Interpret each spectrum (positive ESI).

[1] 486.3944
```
165.091, int 1.00 "C10H13O2+"
429.373, int 0.61 "C29H49O2+"
57.071, int 0.20 "C4H9+"
163.112, int 0.19 "C11H15O+"
149.096, int 0.14 "C10H13O+"
87.045, int 0.13 "C4H7O2+"
71.086, int 0.12 "C5H11+"
191.106, int 0.10 "C12H15O2+"
205.122, int 0.10
137.096, int 0.09 "C9H13O+"
177.091, int 0.09 "C11H13O2+"
81.070, int 0.09 "C6H9+"
69.071, int 0.08 "C5H9+"
95.086, int 0.07 "C7H11+"
85.102, int 0.07 "C6H13+"
109.102, int 0.06 "C8H13+"
430.379, int 0.05
107.086, int 0.05 "C8H11+"
135.081, int 0.05 "C9H11O+"
138.091, int 0.04 "C8H12NO+"
175.111, int 0.04 "C12H15O+"
67.055, int 0.04 "C5H7+"
83.086, int 0.04 "C6H11+"
55.055, int 0.04
219.139, int 0.04
111.117, int 0.04
119.086, int 0.04
121.065, int 0.04
```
Ion formula C31H52NO3+; adduct and structure open. Likely class: Prenol lipids. Collision energy 27.5.

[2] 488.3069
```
59.050, int 1.00 "C3H7O+"
117.091, int 0.35 "C6H13O2+"
309.227, int 0.32 "C15H33O6+"
175.133, int 0.14 "C9H19O3+"
57.034, int 0.06 "C3H5O+"
85.029, int 0.03
193.144, int 0.03
233.175, int 0.03
70.066, int 0.02
86.097, int 0.02
```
C21H46NO11+; most likely C21H42O11 as [M+NH4]+. No structure assigned. Collision energy 27.5.

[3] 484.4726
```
484.473, int 1.00 "precursor"
200.201, int 0.26 "C12H26NO+"
311.295, int 0.24 "C20H39O2+"
228.232, int 0.21 "C14H30NO+"
283.263, int 0.21 "C18H35O2+"
88.076, int 0.20
57.071, int 0.15 "C4H9+"
70.066, int 0.13
102.092, int 0.12
71.086, int 0.07 "C5H11+"
85.102, int 0.03 "C6H13+"
69.071, int 0.03 "C5H9+"
218.211, int 0.03 "C12H28NO2+"
95.086, int 0.03 "C7H11+"
55.055, int 0.02 "C4H7+"
58.066, int 0.02
83.086, int 0.02 "C6H11+"
67.055, int 0.02 "C5H7+"
81.071, int 0.02 "C6H9+"
246.243, int 0.02 "C14H32NO2+"
73.029, int 0.01 "C3H5O2+"
97.102, int 0.01 "C7H13+"
109.101, int 0.01
255.232, int 0.01
256.265, int 0.01
312.297, int 0.01
```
Ion formula C30H62NO3+; adduct and structure open. Collision energy 27.5.

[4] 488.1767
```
109.029, int 1.00 "C6H5O2+"
127.039, int 0.64 "C6H7O3+"
187.060, int 0.49 "C8H11O5+"
85.029, int 0.46 "C4H5O2+"
97.029, int 0.37 "C5H5O2+"
69.034, int 0.28 "C4H5O+"
81.034, int 0.25 "C5H5O+"
169.050, int 0.20 "C8H9O4+"
247.081, int 0.15 "C10H15O7+"
99.045, int 0.14 "C5H7O2+"
229.071, int 0.12 "C10H13O6+"
91.055, int 0.11 "C7H7+"
145.050, int 0.11 "C6H9O4+"
161.060, int 0.09 "C10H9O2+"
139.039, int 0.06 "C7H7O3+"
179.071, int 0.05 "C10H11O3+"
145.065, int 0.05 "C10H9O+"
70.066, int 0.04
189.055, int 0.04
53.039, int 0.03
61.029, int 0.02
117.070, int 0.02
71.050, int 0.02
86.097, int 0.02
83.013, int 0.02
```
C21H30NO12+; most likely C21H26O12 as [M+NH4]+. No structure assigned. Collision energy 27.5.

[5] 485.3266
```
413.269, int 1.00 "C26H37O4+"
81.071, int 0.89 "C6H9+"
119.086, int 0.41 "C9H11+"
107.086, int 0.38 "C8H11+"
395.259, int 0.37 "C26H35O3+"
109.065, int 0.35 "C7H9O+"
133.101, int 0.33 "C10H13+"
93.070, int 0.30 "C7H9+"
157.102, int 0.29 "C12H13+"
105.071, int 0.29 "C8H9+"
91.055, int 0.28 "C7H7+"
79.055, int 0.28 "C6H7+"
149.097, int 0.27 "C10H13O+"
161.096, int 0.25 "C11H13O+"
145.102, int 0.23 "C11H13+"
185.133, int 0.22 "C14H17+"
95.086, int 0.22 "C7H11+"
131.086, int 0.21 "C10H11+"
121.102, int 0.19 "C9H13+"
135.081, int 0.18 "C9H11O+"
147.117, int 0.18 "C11H15+"
143.086, int 0.18 "C11H11+"
171.117, int 0.17 "C13H15+"
67.055, int 0.17 "C5H7+"
485.323, int 0.15 "precursor"
467.316, int 0.15 "C30H43O4+"
159.117, int 0.15 "C12H15+"
109.102, int 0.15 "C8H13+"
```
Ion formula C30H45O5+; adduct and structure open. Collision energy 27.5.

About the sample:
Species named by the depositors: Arundina graminifolia
Instrument: Q Exactive
Title: Reference metabolome of Arundina graminifolia, several tissues, redundant spectra removed
